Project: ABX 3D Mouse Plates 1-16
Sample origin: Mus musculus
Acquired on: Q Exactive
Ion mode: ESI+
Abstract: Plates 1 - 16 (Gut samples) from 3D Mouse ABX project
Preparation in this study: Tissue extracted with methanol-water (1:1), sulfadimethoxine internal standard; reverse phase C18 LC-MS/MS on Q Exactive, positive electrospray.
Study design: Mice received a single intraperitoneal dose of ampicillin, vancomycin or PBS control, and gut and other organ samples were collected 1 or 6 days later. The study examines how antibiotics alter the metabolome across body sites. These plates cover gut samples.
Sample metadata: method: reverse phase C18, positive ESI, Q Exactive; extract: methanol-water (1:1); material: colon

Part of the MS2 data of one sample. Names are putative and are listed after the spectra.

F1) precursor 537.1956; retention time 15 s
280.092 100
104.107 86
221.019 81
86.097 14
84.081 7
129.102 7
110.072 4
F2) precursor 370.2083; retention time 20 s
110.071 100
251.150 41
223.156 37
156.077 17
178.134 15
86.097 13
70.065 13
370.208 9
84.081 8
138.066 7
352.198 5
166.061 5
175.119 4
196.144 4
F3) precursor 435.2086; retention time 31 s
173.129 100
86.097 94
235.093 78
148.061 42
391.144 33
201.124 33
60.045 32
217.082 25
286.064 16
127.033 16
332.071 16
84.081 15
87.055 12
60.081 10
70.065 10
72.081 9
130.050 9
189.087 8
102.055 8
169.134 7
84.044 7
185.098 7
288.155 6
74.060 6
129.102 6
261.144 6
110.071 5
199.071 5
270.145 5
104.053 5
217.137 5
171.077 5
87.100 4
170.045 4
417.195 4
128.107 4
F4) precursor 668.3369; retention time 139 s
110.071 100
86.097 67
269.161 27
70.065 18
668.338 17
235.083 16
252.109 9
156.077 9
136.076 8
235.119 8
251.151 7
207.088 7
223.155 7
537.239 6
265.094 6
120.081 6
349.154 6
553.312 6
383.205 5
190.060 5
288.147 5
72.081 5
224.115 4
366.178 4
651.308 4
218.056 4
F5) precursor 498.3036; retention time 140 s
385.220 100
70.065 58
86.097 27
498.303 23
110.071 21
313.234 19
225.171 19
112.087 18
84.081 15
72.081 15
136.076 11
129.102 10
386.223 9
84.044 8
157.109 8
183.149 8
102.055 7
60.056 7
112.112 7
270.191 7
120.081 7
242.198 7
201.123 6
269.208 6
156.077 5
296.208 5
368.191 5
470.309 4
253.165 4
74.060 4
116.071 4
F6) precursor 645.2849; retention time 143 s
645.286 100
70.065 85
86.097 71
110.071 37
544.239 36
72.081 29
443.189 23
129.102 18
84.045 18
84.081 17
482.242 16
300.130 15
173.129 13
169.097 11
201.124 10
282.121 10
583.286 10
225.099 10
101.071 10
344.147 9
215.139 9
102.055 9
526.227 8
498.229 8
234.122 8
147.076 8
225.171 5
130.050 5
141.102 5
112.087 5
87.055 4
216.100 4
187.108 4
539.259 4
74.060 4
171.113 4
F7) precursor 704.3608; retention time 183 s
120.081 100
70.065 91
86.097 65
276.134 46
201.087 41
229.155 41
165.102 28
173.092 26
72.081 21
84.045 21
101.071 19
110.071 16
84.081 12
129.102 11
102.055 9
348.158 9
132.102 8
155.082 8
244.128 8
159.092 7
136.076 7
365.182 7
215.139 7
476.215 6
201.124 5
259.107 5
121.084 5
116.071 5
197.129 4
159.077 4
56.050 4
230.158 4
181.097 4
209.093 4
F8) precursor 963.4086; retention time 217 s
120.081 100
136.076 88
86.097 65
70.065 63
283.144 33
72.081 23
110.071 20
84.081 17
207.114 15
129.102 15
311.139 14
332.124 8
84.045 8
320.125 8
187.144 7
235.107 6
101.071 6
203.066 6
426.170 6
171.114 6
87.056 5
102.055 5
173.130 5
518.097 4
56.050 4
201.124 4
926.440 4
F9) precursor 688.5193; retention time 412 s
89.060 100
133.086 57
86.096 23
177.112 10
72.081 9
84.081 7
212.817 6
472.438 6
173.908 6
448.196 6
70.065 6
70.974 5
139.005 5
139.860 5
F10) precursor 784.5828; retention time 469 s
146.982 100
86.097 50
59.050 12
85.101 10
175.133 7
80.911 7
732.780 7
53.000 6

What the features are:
F1 (537.1956): Best structure, with high confidence: Glycero-3-phosphocholine, C[N+](C)(C)CCOP(=O)([O-])OCC(O)CO (C8H20NO6P, [2M+Na]+). Likely class: Glycerophospholipids. Another ion of the same compound would help confirm this.
F2 (370.2083): Ion C16H28N5O5+, likely [M+H]+ of C16H27N5O5; structure open.
F3 (435.2086): Ion C17H31N4O9+, likely [M+H]+ of C17H30N4O9; structure open. Likely class: Polypeptides.
F4 (668.3369): Formula only (level 4): C37H42FN7O4, [M+H]+.
F5 (498.3036): Formula C28H37F2N5O ([M+H]+), rings plus double bonds: 12. No structure assigned.
F6 (645.2849): Ion C28H42N6NaO10+, likely [M+Na]+ of C28H42N6O10; structure open. Likely class: Polypeptides. Another ion of the same compound would help confirm this.
F7 (704.3608): Ion C33H50N7O10+, likely [M+H]+ of C33H49N7O10; structure open.
F8 (963.4086): Ion C46H59N8O15+, likely [M+H]+ of C46H58N8O15; structure open. Likely class: Polypeptides.
F9 (688.5193): Assigned ions: 177.112 C8H17O4+, 133.086 C6H13O3+, 89.060 C4H9O2+. Composition C34H74NO12+; not identified further. Likely class: Organooxygen compounds.
F10 (784.5828): Ion C42H84NNaO8P+, likely [M+Na]+ of C42H84NO8P; structure open. Likely class: Glycerophospholipids.
